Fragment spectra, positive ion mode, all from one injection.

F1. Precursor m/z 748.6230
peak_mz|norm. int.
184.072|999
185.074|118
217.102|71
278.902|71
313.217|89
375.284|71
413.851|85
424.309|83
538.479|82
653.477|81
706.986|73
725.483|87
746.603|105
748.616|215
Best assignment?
ether phosphatidylcholine; PC O-34:0; C42H86NO7P; [M+H]+. It comes off at 12.1 min.
Peak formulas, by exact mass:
  184.072: C5H15NO4P+
  538.479: C33H64NO4+
  748.616: C42H87NO7P+ precursor

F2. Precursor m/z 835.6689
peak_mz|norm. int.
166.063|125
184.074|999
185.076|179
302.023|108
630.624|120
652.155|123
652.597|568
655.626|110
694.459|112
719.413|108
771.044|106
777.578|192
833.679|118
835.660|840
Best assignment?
The ion is C47H93N2NaO6P+. Likely class: Sphingolipids. Another ion of the same compound would help confirm this. It comes off at 11.8 min.
Peak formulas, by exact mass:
  777.578: C43H83N2NaO6P+
  835.660: C47H93N2NaO6P+ precursor

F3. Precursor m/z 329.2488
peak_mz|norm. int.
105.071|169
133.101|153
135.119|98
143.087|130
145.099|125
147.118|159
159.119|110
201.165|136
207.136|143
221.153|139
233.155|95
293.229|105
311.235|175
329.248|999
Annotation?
The ion is C22H33O2+. It comes off at 11.6 min.
Peak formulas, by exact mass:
  105.071: C8H9+
  133.101: C10H13+
  143.087: C11H11+
  147.118: C11H15+
  201.165: C15H21+
  207.136: C13H19O2+
  221.153: C14H21O2+
  233.155: C15H21O2+
  293.229: C22H29+
  311.235: C22H31O+
  329.248: C22H33O2+ precursor

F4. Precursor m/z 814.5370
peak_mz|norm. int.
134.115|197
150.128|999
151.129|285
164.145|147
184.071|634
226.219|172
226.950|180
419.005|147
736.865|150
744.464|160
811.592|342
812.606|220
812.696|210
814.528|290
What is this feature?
The ion is best explained as C47H77NO8P+. It comes off at 14.1 min.
Peak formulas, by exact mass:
  150.128: C10H16N+
  184.071: C5H15NO4P+
  744.464: C42H67NO8P+
  814.528: C47H77NO8P+ precursor

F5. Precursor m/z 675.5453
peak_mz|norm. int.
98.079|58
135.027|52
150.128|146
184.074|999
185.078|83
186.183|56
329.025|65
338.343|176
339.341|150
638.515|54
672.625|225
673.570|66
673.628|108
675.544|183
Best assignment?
Fragments are those of a sphingomyelin. Mass fits SM 32:1;O2, C37H75N2O6P, as [M+H]+. Sum composition; the individual chains are not resolved. It comes off at 13.2 min.
Peak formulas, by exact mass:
  150.128: C10H16N+
  186.183: C11H24NO+
  338.343: C22H44NO+
  675.544: C37H76N2O6P+ precursor

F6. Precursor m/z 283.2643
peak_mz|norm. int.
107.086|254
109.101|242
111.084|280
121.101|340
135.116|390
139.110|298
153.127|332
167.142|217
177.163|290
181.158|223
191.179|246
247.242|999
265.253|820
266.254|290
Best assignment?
Tentative: FA 18:1 (C18H34O2, [M+H]+). Belongs to fatty acid. It comes off at 12.5 min.
Peak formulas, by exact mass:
  107.086: C8H11+
  109.101: C8H13+
  121.101: C9H13+
  135.116: C10H15+
  139.110: C9H15O+
  153.127: C10H17O+
  167.142: C11H19O+
  181.158: C12H21O+
  247.242: C18H31+
  265.253: C18H33O+

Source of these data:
Species: Streptococcus parasanguinis
MS platform: maXis
Material: biofilm extract
Title: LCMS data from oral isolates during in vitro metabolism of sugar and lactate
